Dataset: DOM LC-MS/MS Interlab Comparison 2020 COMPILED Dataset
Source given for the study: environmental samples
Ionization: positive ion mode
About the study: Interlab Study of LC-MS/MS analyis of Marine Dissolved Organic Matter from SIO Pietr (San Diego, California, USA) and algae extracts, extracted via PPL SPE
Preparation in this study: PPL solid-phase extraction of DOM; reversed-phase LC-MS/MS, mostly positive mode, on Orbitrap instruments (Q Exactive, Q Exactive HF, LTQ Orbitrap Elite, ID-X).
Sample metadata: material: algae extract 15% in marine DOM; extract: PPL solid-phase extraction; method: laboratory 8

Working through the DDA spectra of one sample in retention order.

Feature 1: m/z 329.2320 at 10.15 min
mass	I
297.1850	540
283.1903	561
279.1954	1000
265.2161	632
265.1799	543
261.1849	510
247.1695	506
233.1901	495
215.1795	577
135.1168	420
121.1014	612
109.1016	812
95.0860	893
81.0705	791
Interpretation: C18H33O5+; most likely C18H32O5 as [M+H]+. No structure assigned.

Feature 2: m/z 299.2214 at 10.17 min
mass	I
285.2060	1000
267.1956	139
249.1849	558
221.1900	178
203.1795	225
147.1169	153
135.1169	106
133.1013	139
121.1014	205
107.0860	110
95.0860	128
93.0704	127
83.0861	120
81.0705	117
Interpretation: Fragments: 285.2060 C16H29O4+, 249.1849 C16H25O2+, 221.1900 C15H25O+, 203.1795 C15H23+, 147.1169 C11H15+, 121.1014 C9H13+. Ion formula C17H31O4+; adduct and structure open.

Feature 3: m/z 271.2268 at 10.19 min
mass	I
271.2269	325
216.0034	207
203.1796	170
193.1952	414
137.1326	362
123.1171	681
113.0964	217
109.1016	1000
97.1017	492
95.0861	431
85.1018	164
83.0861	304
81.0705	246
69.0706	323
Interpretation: Ion formula C16H31O3+; adduct and structure open.

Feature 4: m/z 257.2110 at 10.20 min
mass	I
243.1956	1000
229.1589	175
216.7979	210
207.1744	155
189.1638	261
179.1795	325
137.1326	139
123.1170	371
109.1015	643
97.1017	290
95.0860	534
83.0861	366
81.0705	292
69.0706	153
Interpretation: C15H29O3+; most likely C15H28O3 as [M+H]+. No structure assigned.
Structure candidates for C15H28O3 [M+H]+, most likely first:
methyl 12-oxotetradecanoate, CCC(=O)CCCCCCCCCCC(=O)OC (0.15)
something else (0.85)

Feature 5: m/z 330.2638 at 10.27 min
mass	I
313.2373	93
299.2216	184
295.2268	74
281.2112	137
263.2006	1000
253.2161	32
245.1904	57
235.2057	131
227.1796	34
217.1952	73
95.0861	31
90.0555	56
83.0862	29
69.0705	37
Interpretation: Main product ions: 299.2216 C17H31O4+, 263.2006 C17H27O2+. C18H36NO4+; most likely C18H32O4 as [M+NH4]+. No structure assigned.

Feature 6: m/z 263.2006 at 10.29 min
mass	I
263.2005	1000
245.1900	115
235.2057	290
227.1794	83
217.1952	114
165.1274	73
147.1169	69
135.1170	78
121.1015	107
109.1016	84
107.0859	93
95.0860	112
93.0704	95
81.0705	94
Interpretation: Ion formula C17H27O2+; adduct and structure open.

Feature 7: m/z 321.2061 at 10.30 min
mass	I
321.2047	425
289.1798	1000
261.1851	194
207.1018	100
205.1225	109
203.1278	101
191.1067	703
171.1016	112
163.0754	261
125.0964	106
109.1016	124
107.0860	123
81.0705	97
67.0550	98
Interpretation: Fragments: 289.1798 C18H25O3+, 191.1067 C12H15O2+, 163.0754 C10H11O2+. Ion formula C19H29O4+; adduct and structure open.

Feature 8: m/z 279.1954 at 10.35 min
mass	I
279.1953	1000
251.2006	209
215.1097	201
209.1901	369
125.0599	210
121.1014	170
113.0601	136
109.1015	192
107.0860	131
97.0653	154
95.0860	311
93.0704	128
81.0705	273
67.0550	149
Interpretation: Ion formula C17H27O3+; adduct and structure open.

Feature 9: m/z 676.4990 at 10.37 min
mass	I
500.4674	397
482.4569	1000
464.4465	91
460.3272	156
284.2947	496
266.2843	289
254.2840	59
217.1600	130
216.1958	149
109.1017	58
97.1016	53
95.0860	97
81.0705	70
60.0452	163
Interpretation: Main product ions: 500.4674 C30H62NO4+, 482.4569 C30H60NO3+, 460.3272 C24H46NO7+, 284.2947 C18H38NO+, 266.2843 C18H36N+, 60.0452 C2H6NO+. C36H70NO10+; most likely C36H69NO10 as [M+H]+. No structure assigned.
Structure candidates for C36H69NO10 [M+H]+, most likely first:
CCCCCCCCCCCCCCCC(O)C(COC1OC(C(=O)O)C(O)C(O)C1O)NC(=O)C(O)CCCCCCCCCC (in silico) (0.19)
something else (0.81)

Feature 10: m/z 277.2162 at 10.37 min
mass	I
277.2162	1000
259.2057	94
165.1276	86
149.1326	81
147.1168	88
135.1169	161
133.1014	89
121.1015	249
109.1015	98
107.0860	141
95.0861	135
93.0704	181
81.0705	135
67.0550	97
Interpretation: Ion formula C18H29O2+; adduct and structure open.

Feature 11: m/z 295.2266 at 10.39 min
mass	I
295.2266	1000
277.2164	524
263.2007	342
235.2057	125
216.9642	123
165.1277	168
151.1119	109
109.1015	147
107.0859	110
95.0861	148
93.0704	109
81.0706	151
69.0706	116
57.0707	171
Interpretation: Fragment formulas: 277.2164 C18H29O2+, 263.2007 C17H27O2+, 57.0707 C4H9+. Ion formula C18H31O3+; adduct and structure open.
Structure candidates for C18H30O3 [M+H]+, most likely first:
8-(5-hexylfuran-2-yl)octanoic acid, CCCCCCc1ccc(CCCCCCCC(=O)O)o1 (0.16)
something else (0.84)

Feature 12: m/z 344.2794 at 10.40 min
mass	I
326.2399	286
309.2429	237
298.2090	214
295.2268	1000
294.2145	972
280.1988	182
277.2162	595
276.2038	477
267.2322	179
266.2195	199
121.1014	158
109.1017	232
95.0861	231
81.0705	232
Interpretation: C19H38NO4+; most likely C19H34O4 as [M+NH4]+. No structure assigned.

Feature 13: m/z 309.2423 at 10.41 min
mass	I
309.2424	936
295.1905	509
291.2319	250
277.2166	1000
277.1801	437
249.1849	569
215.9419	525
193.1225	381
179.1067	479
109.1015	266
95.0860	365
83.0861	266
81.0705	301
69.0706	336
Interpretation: Ion formula C19H33O3+; adduct and structure open.

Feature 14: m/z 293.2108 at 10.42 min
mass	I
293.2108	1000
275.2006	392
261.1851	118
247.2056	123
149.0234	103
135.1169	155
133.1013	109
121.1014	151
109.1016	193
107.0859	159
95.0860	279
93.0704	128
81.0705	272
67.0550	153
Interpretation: Ion formula C18H29O3+; adduct and structure open.

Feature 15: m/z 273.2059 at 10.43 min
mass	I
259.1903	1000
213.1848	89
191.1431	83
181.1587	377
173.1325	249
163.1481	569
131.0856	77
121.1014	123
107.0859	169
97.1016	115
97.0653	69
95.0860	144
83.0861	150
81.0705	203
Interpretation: Ion formula C15H29O4+; adduct and structure open. Likely class: Fatty Acyls.

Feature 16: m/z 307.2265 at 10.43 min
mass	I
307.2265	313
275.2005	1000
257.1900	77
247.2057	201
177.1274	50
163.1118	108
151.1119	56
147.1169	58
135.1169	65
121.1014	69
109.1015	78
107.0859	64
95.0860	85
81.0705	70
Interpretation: Ion formula C19H31O3+; adduct and structure open.

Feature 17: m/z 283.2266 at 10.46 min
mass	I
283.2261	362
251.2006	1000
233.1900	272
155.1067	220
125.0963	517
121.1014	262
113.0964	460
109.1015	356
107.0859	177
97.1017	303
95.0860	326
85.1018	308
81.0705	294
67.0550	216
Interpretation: Fragments: 251.2006 C16H27O2+, 125.0963 C8H13O+, 113.0964 C7H13O+, 109.1015 C8H13+, 95.0860 C7H11+, 85.1018 C6H13+. Ion formula C17H31O3+; adduct and structure open.

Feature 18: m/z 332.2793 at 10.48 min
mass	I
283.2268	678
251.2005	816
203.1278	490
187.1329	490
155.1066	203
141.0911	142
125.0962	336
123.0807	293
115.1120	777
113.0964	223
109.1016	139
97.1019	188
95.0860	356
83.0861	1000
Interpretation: C18H38NO4+; most likely C18H34O4 as [M+NH4]+. No structure assigned.

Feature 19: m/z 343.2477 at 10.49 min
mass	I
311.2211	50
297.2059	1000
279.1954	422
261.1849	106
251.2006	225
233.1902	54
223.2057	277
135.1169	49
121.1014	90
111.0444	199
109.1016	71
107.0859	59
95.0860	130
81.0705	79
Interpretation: Peaks explained: 297.2059 C17H29O4+, 279.1954 C17H27O3+, 251.2006 C16H27O2+, 223.2057 C15H27O+, 111.0444 C6H7O2+, 95.0860 C7H11+. C19H35O5+; most likely C19H34O5 as [M+H]+. No structure assigned.

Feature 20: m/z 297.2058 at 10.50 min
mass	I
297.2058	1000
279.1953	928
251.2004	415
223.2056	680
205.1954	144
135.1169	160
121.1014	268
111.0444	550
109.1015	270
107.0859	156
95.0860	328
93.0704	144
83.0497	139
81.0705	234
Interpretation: Ion formula C17H29O4+; adduct and structure open. May be an in-source fragment of 19.
